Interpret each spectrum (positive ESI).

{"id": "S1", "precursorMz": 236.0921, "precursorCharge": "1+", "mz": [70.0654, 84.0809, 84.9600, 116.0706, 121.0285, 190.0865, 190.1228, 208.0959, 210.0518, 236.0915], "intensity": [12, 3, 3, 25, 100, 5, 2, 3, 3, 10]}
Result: C12H14NO4+; most likely C12H13NO4 as [M+H]+. No structure assigned. tR 2.3 min.
Annotated peaks: 70.0654 C4H8N+; 116.0706 C5H10NO2+; 121.0285 C7H5O2+; 190.0865 C11H12NO2+ (CH2O2 lost); 236.0915 C12H14NO4+ precursor

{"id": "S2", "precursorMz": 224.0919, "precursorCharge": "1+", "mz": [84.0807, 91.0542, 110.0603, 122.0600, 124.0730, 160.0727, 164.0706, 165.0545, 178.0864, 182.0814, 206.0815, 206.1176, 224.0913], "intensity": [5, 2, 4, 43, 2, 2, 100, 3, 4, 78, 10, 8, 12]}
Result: C11H14NO4+; most likely C11H13NO4 as [M+H]+. No structure assigned. Likely class: Phenylpropanoic acids. tR 2.2 min.
Annotated peaks: 84.0807 C5H10N+; 122.0600 C7H8NO+; 164.0706 C9H10NO2+ (C2H4O2 lost); 178.0864 C10H12NO2+ (CH2O2 lost); 182.0814 C9H12NO3+ (C2H2O lost); 206.0815 C11H12NO3+ (H2O lost); 224.0913 C11H14NO4+ precursor
Chance of each structure for C11H13NO4 [M+H]+: 3-(3-acetamido-4-hydroxyphenyl)propanoic acid, CC(=O)Nc1cc(CCC(=O)O)ccc1O: 26%; other: 74%

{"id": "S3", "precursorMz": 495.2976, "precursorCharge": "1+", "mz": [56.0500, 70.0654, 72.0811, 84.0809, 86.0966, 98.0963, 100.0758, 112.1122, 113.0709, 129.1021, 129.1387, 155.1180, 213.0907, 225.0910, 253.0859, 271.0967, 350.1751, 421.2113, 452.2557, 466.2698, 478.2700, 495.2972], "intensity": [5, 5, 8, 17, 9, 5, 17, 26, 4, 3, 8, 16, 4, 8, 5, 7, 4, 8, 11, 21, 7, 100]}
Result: C28H39N4O4+; most likely C28H38N4O4 as [M+H]+. No structure assigned. Likely class: Macrolactams. tR 2.3 min.
Annotated peaks: 56.0500 C3H6N+; 70.0654 C4H8N+; 72.0811 C4H10N+; 84.0809 C5H10N+; 86.0966 C5H12N+; 98.0963 C6H12N+; 100.0758 C5H10NO+; 112.1122 C7H14N+; 113.0709 C5H9N2O+; 129.1021 C6H13N2O+; 129.1387 C7H17N2+; 155.1180 C8H15N2O+; 213.0907 C14H13O2+; 225.0910 C15H13O2+; 253.0859 C16H13O3+; 271.0967 C16H15O4+; 350.1751 C22H24NO3+; 421.2113 C25H29N2O4+ (C3H10N2 lost); 452.2557 C26H34N3O4+ (C2H5N lost); 466.2698 C27H36N3O4+ (CH3N lost); 478.2700 C28H36N3O4+ (NH3 lost); 495.2972 C28H39N4O4+ precursor
Chance of each structure for C28H38N4O4 [M+H]+: O=C1CC2NCCCNCCCCN(CCCN1)C(=O)CCc1ccc(O)c(c1)Oc1ccc2cc1 (in silico): 17%; O=C1CC2NCCCNCCCCN(CCCN1)C(=O)C(Cc1ccc(O)cc1)c1cc2ccc1O (in silico): 3%; other: 80%

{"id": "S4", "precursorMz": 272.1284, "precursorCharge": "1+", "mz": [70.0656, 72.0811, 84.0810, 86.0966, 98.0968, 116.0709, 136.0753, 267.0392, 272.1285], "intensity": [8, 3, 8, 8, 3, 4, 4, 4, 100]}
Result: Tentative composition C16H18NO3+. tR 2.2 min.
Annotated peaks: 70.0656 C4H8N+; 72.0811 C4H10N+; 84.0810 C5H10N+; 86.0966 C5H12N+; 98.0968 C6H12N+; 116.0709 C5H10NO2+; 136.0753 C8H10NO+; 272.1285 C16H18NO3+ precursor

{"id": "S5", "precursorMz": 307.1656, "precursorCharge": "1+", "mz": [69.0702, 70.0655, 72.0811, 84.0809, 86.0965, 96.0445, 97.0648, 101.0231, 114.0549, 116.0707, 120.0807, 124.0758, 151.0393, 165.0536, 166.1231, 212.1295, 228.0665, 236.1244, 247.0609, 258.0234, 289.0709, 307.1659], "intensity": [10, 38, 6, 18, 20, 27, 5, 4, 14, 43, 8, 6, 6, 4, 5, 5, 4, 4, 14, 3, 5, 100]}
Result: Composition C16H23N2O4+; not identified further. Likely class: Carboxylic acids and derivatives. tR 2.3 min.
Annotated peaks: 69.0702 C5H9+; 70.0655 C4H8N+; 72.0811 C4H10N+; 84.0809 C5H10N+; 86.0965 C5H12N+; 96.0445 C5H6NO+; 97.0648 C6H9O+; 101.0231 C4H5O3+; 114.0549 C5H8NO2+; 116.0707 C5H10NO2+; 120.0807 C8H10N+; 124.0758 C7H10NO+; 151.0393 C8H7O3+; 166.1231 C10H16NO+; 307.1659 C16H23N2O4+ precursor

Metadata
Species: Homo sapiens
Mass spectrometer: Q Exactive
Study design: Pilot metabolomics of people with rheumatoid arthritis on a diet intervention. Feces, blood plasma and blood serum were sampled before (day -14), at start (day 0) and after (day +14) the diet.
Sample metadata: clinical group: rheumatoid arthritis; material: feces; treatment: Rox diet; time: 14 days before diet
Project: Pilot Data - Human Rheumatoid arthritis
Accession: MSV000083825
